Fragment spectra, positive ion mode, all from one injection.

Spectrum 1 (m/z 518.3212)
[103.077,6]
[104.107,6] "C5H14NO+"
[125.000,5]
[146.981,63] "C2H5NaO4P+"
[163.145,5]
[184.072,30]
[240.099,5]
[257.247,5] "C16H33O2+"
[313.272,100] "C19H37O3+"
[314.273,12]
[315.283,8]
[459.253,49]
[460.261,7]
[518.322,9] "precursor"
Call: Lipid LPC 16:0 (C24H50NO7P, [M+Na]+); chains and positions are not fixed. Confidence 0.91. Observed at 6.6 min.

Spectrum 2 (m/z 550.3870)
[104.107,16] "C5H14NO+"
[115.961,4]
[184.073,100]
[185.077,9]
[186.080,3]
[241.973,2]
[252.270,2]
[258.111,4]
[367.324,4]
[417.149,2]
[473.287,2]
[527.001,2]
[533.380,2]
[550.387,22] "precursor"
Call: [M+H]+ of LPC 20:1, C28H56NO7P (rule-based lipid annotation). Observed at 7.5 min.

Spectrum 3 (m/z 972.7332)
[184.073,14]
[264.267,57] "C18H34N+"
[265.269,13]
[282.275,12]
[612.605,23] "C42H78NO+"
[612.827,7]
[613.613,11] "C39H81O4+"
[630.617,100] "C42H80NO2+"
[631.627,40]
[632.627,10] "C42H82NO2+"
[792.686,9]
[954.727,18] "C54H100NO12+ (loss of H2O)"
[955.750,8]
[956.756,8]
Call: C54H102NO13+; most likely C54H101NO13 as [M+H]+. No structure assigned. Class: Sphingolipids. Confidence 0.93. Observed at 8.1 min.

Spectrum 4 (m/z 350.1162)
[91.052,13]
[106.066,100] "C7H8N+"
[114.002,32] "C4H4NOS+"
[114.038,25] "C5H8NS+"
[118.065,26] "C8H8N+"
[121.010,13] "C7H5S+"
[130.065,9] "C9H8N+"
[137.070,10] "C7H9N2O+"
[146.060,17] "C9H8NO+"
[160.041,44] "C6H10NO2S+ (loss of C10H10N2O2)"
[164.051,11] "C9H10NS+ (loss of C7H10N2O4)"
[165.067,14] "C8H9N2O2+ (loss of C8H11NO2S)"
[174.057,10] "C7H12NO2S+ (loss of C9H8N2O2)"
[192.050,18]
Call: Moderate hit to Ampicillin, O=C(O)C1N2C(=O)C(N=C(O)C(N)c3ccccc3)C2SC1(C)C; C16H19N3O4S as [M+H]+. The formula is firmer than the structure. Class: Lactams. Observed at 3.0 min.

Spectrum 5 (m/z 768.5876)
[125.000,2]
[146.982,14] "C2H5NaO4P+"
[184.073,100]
[185.079,2]
[563.537,13]
[564.541,5]
[585.524,5]
[707.494,5]
[708.500,2]
[709.513,32] "C39H75NaO7P+ (loss of C3H9N)"
[710.516,14]
[711.515,2]
[766.572,8]
[768.588,29] "precursor"
Call: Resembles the [M+Na]+ spectrum of PC 36:1 (m/z 810.5983); the precursor differs by -C2H2O. So [M+Na]+ of C42H84NO7P. The link is tentative. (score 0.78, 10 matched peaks). Observed at 9.1 min.

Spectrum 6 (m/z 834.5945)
[161.095,6] "C11H13O+"
[184.074,100]
[185.076,10]
[236.236,8] "C16H30N+"
[355.078,7]
[492.467,13]
[647.496,6] "C36H72O7P+ (loss of C12H13NO)"
[649.523,8] "C43H69O4+ (loss of C5H16NO4P)"
[772.505,10]
[773.510,7]
[780.548,7] "C44H79NO8P+ (loss of C4H6)"
[831.570,10]
[832.594,6]
[834.595,12] "precursor"
Call: [M+H]+ of PC 40:6, C48H84NO8P (rule-based lipid annotation). Observed at 9.7 min.

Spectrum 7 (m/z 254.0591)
[80.051,19]
[92.050,60] "C6H6N+ (loss of C4H6N2O3S)"
[93.058,33]
[94.061,4]
[99.056,9] "C4H7N2O+ (loss of C6H5NO2S)"
[108.044,100] "C6H6NO+ (loss of C4H6N2O2S)"
[109.045,8]
[110.062,9]
[118.058,4]
[145.048,4]
[146.070,12] "C8H8N3+ (loss of C2H4O3S)"
[147.072,9]
[156.010,9] "C6H6NO2S+ (loss of C4H6N2O)"
[229.094,4]
Call: C10H12N3O3S+; most likely C10H11N3O3S as [M+H]+. No structure assigned. Class: Benzene and substituted derivatives. Confidence 0.98. Observed at 3.7 min.

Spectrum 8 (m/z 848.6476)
[95.086,5] "C7H11+"
[147.986,7]
[184.073,100]
[185.077,21]
[214.127,6]
[267.005,5]
[349.190,5] "C20H30O3P+"
[509.485,10]
[721.475,7]
[780.555,8]
[788.565,5]
[808.014,14]
[810.045,6]
[845.644,5]
Call: Level 3: PC O-42:6 | C50H90NO7P | [M+H]+. Observed at 9.5 min.

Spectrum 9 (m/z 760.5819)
[184.074,100]
[185.080,15]
[197.053,7]
[204.085,15] "C8H14NO5+"
[256.083,5]
[274.090,5]
[337.107,7]
[393.297,7] "C24H41O4+"
[444.217,7]
[504.332,5]
[538.344,5] "C26H53NO8P+"
[562.166,5]
[597.069,5]
[670.356,6]
Call: [M+H]+ of PC 34:1, C42H82NO8P (rule-based lipid annotation). Observed at 7.6 min.

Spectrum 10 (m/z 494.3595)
[83.088,2]
[98.986,2]
[125.002,3]
[155.012,8]
[198.054,2]
[235.100,2]
[322.346,100] "C22H44N+ (loss of C3H9O6P)"
[323.351,15]
[340.357,29] "C22H46NO+ (loss of C3H7O5P)"
[341.356,7]
[420.324,6] "C22H47NO4P+ (loss of C3H6O2)"
[421.324,2]
[476.347,6] "C25H51NO5P+ (loss of H2O)"
[494.361,4] "precursor"
Call: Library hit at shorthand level: LPE O-20:1 | C25H52NO6P | [M+H]+. Class: ether lysophosphatidylethanolamine. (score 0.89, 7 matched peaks). Observed at 8.3 min.

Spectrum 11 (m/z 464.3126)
[91.054,4]
[95.083,4]
[98.983,5] "H4O4P+"
[155.011,9]
[173.019,4]
[205.016,4]
[277.902,4]
[286.100,5]
[292.297,100] "C20H38N+ (loss of C3H9O6P)"
[293.301,33]
[310.311,39] "C20H40NO+ (loss of C3H7O5P)"
[311.315,9]
[390.276,8] "C20H41NO4P+ (loss of C3H6O2)"
[464.316,5] "precursor"
Call: C23H47NO6P+; most likely C23H46NO6P as [M+H]+. No structure assigned. Class: Glycerophospholipids. Confidence 0.94. Observed at 7.0 min.
Possible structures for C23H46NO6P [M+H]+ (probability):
  CCCCCC=CCC=CCCCCCCCCNCCOP(=O)(O)OCC(O)CO (in silico) 0.14
  not listed 0.86

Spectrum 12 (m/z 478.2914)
[72.073,12]
[81.070,8] "C6H9+"
[95.085,13] "C7H11+"
[107.087,11] "C8H11+"
[109.100,10] "C8H13+"
[246.234,8]
[261.994,8]
[263.233,10]
[337.269,100]
[338.281,23] "C17H41NO3P+ (loss of C6H4O4)"
[339.291,21] "C21H39O3+ (loss of C2H6NO4P)"
[344.939,9]
[371.035,10]
[374.308,9]
Call: Fragments are those of a lysophosphatidylethanolamine. Mass fits LPE 18:2, C23H44NO7P, as [M+H]+. Observed at 6.4 min.

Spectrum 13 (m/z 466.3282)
[84.083,1]
[98.098,1]
[98.983,4]
[155.011,4]
[294.315,100] "C20H40N+ (loss of C3H9O6P)"
[295.318,23]
[296.322,2]
[312.325,22] "C20H42NO+ (loss of C3H7O5P)"
[313.330,4]
[392.291,4] "C20H43NO4P+ (loss of C3H6O2)"
[393.297,1]
[448.322,2]
[466.326,5] "precursor"
Call: Composition C23H49NO6P+; not identified further. Class: Glycerophospholipids. Confidence 1.00. Observed at 7.6 min.

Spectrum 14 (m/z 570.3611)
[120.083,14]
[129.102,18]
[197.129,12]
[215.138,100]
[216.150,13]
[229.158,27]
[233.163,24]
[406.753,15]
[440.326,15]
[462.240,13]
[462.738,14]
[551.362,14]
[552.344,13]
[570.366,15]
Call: Unknown. Observed at 4.2 min.

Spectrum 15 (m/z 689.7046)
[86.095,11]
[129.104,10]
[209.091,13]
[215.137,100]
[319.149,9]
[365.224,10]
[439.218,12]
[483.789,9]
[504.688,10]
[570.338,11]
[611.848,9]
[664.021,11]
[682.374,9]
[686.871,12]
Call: No confident match or formula. Observed at 4.4 min.

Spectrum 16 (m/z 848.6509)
[184.074,100]
[237.110,7] "C13H17O4+"
[441.194,8]
[497.309,7]
[515.272,8]
[560.279,10]
[780.538,24]
[781.552,20]
[782.556,12]
[789.495,8]
[808.004,16]
[826.586,9]
[845.660,8]
[846.607,8]
Call: Level 3: PC O-42:6 | C50H90NO7P | [M+H]+. Observed at 9.5 min.

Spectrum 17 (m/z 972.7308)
[252.265,7]
[264.266,35] "C18H34N+"
[265.272,11]
[600.622,9]
[612.607,15] "C42H78NO+"
[613.605,6]
[614.620,10] "C42H80NO+"
[630.621,100] "C42H80NO2+"
[631.616,35]
[632.632,11] "C42H82NO2+"
[780.561,8]
[954.723,27] "C54H100NO12+ (loss of H2O)"
[955.729,14]
[956.728,5]
Call: C54H102NO13+; most likely C54H101NO13 as [M+H]+. No structure assigned. Class: Sphingolipids. Confidence 0.96. Observed at 9.7 min.

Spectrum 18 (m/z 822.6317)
[117.080,6]
[184.073,100]
[185.073,11]
[264.270,11] "C18H34N+"
[315.013,6]
[397.058,6]
[442.011,6]
[524.558,8]
[659.273,8]
[683.780,7]
[690.669,7]
[819.611,6]
[820.491,7]
[822.633,15] "precursor"
Call: Lipid: PC O-40:5 (C48H88NO7P, [M+H]+). Observed at 8.3 min.

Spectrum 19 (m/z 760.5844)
[184.071,100]
[185.086,11]
[198.049,9]
[204.085,13] "C8H14NO5+"
[233.113,10]
[274.086,12]
[293.115,9]
[367.139,9]
[429.058,9]
[439.252,9]
[492.980,9]
[583.366,13]
[680.135,9]
[756.932,9]
Call: Lipid: PC 34:1 (C42H82NO8P, [M+H]+). Observed at 7.2 min.

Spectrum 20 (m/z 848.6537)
[104.107,7] "C5H14NO+"
[181.102,6] "C14H13+"
[184.072,100]
[185.076,7]
[213.164,6] "C16H21+"
[283.279,7]
[325.011,6]
[524.480,12] "C36H62NO+"
[533.241,7]
[595.235,6]
[663.369,6]
[787.549,6]
[807.993,15]
[848.661,8]
Call: Level 3: PC O-42:6 | C50H90NO7P | [M+H]+. Observed at 9.0 min.

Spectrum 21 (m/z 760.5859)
[101.071,12]
[170.104,8]
[184.074,100]
[252.275,9]
[264.266,18] "C18H34N+"
[274.095,19]
[389.067,8]
[393.307,9]
[413.176,9]
[466.323,11]
[516.068,9]
[520.500,9]
[530.183,10]
[678.224,9]
Call: Lipid: PC 34:1 (C42H82NO8P, [M+H]+). Observed at 7.6 min.

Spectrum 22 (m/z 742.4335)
[183.149,22] "C10H19N2O+"
[211.144,74] "C11H19N2O2+"
[213.157,16]
[279.132,26]
[282.216,13] "C15H28N3O2+"
[310.212,100] "C16H28N3O3+"
[311.214,22]
[312.155,43]
[423.295,16]
[425.239,64]
[524.305,64]
[528.340,73]
[529.338,15]
[637.387,22] "C31H53N6O8+ (loss of C3H7NO3)"
Call: C34H60N7O11+; most likely C34H59N7O11 as [M+H]+. No structure assigned. Confidence 0.95. Observed at 3.7 min.

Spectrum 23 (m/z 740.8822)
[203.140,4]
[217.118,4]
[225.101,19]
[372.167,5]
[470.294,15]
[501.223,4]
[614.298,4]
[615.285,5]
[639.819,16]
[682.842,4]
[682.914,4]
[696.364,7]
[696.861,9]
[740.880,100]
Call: No confident match or formula. Observed at 4.0 min.

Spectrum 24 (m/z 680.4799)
[184.074,100]
[185.075,10]
[439.215,9]
[495.264,64] "C30H40O4P+ (loss of C12H27N)"
[496.268,26]
[551.326,73] "C34H48O4P+ (loss of C8H19N)"
[552.329,23]
[553.333,8]
[607.390,81] "C38H56O4P+ (loss of C4H11N)"
[608.397,27]
[609.398,7]
[663.455,30] "C42H64O4P+ (loss of NH3)"
[664.447,12] "C41H63NO4P+ (loss of CH4)"
[665.460,11]
Call: Composition C42H67NO4P+; not identified further. Confidence 0.91. Observed at 9.1 min.

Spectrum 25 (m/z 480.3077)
[83.085,7] "C6H11+"
[93.069,8] "C7H9+"
[95.086,9] "C7H11+"
[97.102,10] "C7H13+"
[107.085,16] "C8H11+"
[109.101,11] "C8H13+"
[111.079,8] "C7H11O+"
[121.102,18] "C9H13+"
[149.131,11] "C11H17+"
[163.147,10] "C12H19+"
[265.250,8] "C18H33O+"
[308.296,14] "C20H38NO+ (loss of C3H9O6P)"
[339.289,100] "C21H39O3+ (loss of C2H8NO4P)"
[340.292,29]
Call: Level 3: LPE 18:1 | C23H46NO7P | [M+H]+. Observed at 6.7 min.

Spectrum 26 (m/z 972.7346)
[184.072,7]
[264.269,60] "C18H34N+"
[265.273,12]
[282.279,13] "C18H36NO+"
[612.607,22] "C42H78NO+"
[614.618,6] "C42H80NO+"
[630.617,100] "C42H80NO2+"
[631.619,46]
[632.627,11] "C42H82NO2+"
[648.617,5]
[728.520,6] "C36H74NO13+"
[954.722,32] "C54H100NO12+ (loss of H2O)"
[955.719,7]
[956.725,10]
Call: C54H102NO13+; most likely C54H101NO13 as [M+H]+. No structure assigned. Class: Sphingolipids. Confidence 0.98. Observed at 9.2 min.

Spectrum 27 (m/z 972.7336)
[264.266,62] "C18H34N+"
[264.305,4]
[265.271,12]
[282.276,4] "C18H36NO+"
[600.610,3]
[612.611,19] "C42H78NO+"
[613.608,12] "C39H81O4+"
[614.623,5] "C42H80NO+"
[630.617,100] "C42H80NO2+"
[631.621,40]
[632.623,16]
[648.637,4]
[954.722,18] "C54H100NO12+ (loss of H2O)"
[955.721,12]
Call: C54H102NO13+; most likely C54H101NO13 as [M+H]+. No structure assigned. Class: Sphingolipids. Confidence 0.98. Observed at 8.7 min.

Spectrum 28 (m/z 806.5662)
[146.981,13]
[184.073,100]
[185.075,7]
[601.514,4]
[621.481,4]
[622.487,4]
[623.497,9]
[624.499,4]
[745.475,4]
[747.492,9] "C43H72O8P+ (loss of C3H9N)"
[748.500,3]
[749.505,3]
[804.549,5]
[806.563,14] "precursor"
Call: C46H81NO8P+; most likely C46H80NO8P as [M+H]+. No structure assigned. Class: Glycerophospholipids. Confidence 0.92. Observed at 9.5 min.

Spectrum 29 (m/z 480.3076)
[79.060,6]
[86.096,18] "C5H12N+"
[104.107,68] "C5H14NO+"
[109.102,5] "C8H13+"
[125.001,41]
[125.025,6]
[181.027,21]
[184.074,100]
[184.141,6]
[240.096,20]
[308.301,5]
[339.289,36] "C21H39O3+ (loss of C2H8NO4P)"
[340.290,15]
[421.211,11]
Call: Composition C23H47NO7P+; not identified further. Class: Glycerophospholipids. Confidence 1.00. Observed at 6.9 min.

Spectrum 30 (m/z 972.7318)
[252.269,8] "C17H34N+"
[264.267,54] "C18H34N+"
[265.266,8]
[282.282,13]
[600.619,6]
[612.610,11] "C42H78NO+"
[613.611,14] "C39H81O4+"
[630.615,100] "C42H80NO2+"
[631.617,52]
[632.643,9]
[792.669,8] "C48H90NO7+ (loss of C6H12O6)"
[954.719,31] "C54H100NO12+ (loss of H2O)"
[955.744,14]
[956.740,8]
Call: C54H102NO13+; most likely C54H101NO13 as [M+H]+. No structure assigned. Class: Sphingolipids. Confidence 0.94. Observed at 9.7 min.

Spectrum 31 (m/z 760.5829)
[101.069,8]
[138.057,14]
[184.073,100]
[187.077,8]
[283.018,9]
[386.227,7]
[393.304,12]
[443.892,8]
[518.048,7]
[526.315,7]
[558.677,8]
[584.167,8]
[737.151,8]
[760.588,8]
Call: phosphatidylcholine; PC 34:1; C42H82NO8P; [M+H]+. Sum composition; the individual chains are not resolved. Observed at 7.4 min.

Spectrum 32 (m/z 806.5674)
[146.982,11]
[164.991,3]
[184.073,100]
[185.077,7]
[601.515,5] "C39H69O4+"
[621.480,4] "C34H70O7P+ (loss of C12H11NO)"
[622.488,3]
[623.501,15]
[624.502,5]
[745.476,4]
[747.495,11] "C43H72O8P+ (loss of C3H9N)"
[748.503,6]
[804.552,7]
[806.563,12] "precursor"
Call: C46H81NO8P+; most likely C46H80NO8P as [M+H]+. No structure assigned. Class: Glycerophospholipids. Confidence 0.92. Observed at 9.5 min.

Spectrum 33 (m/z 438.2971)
[84.083,3]
[95.087,2] "C7H11+"
[98.985,2] "H4O4P+"
[137.137,2]
[155.010,10] "C3H8O5P+"
[239.089,2]
[241.215,2]
[266.284,100] "C18H36N+ (loss of C3H9O6P)"
[267.285,11]
[268.292,2]
[284.294,14] "C18H38NO+ (loss of C3H7O5P)"
[285.295,3]
[364.262,3] "C18H39NO4P+ (loss of C3H6O2)"
[438.303,2]
Call: [M+H]+ of C21H44NO6P. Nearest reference: LPE O-16:1; the fit is partial. (ether lysophosphatidylethanolamine). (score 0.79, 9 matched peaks). Observed at 6.8 min.

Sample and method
Organism or sample type: Homo sapiens
Acquired on: maXis
Study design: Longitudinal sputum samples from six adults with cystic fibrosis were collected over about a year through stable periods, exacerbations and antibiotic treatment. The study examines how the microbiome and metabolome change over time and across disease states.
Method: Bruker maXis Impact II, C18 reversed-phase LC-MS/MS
Extract: ethyl acetate and methanol
Clinical group: cystic fibrosis
Material: sputum
Project: Longitudinal CF Sputum Samples
Tags: Cystic Fibrosis
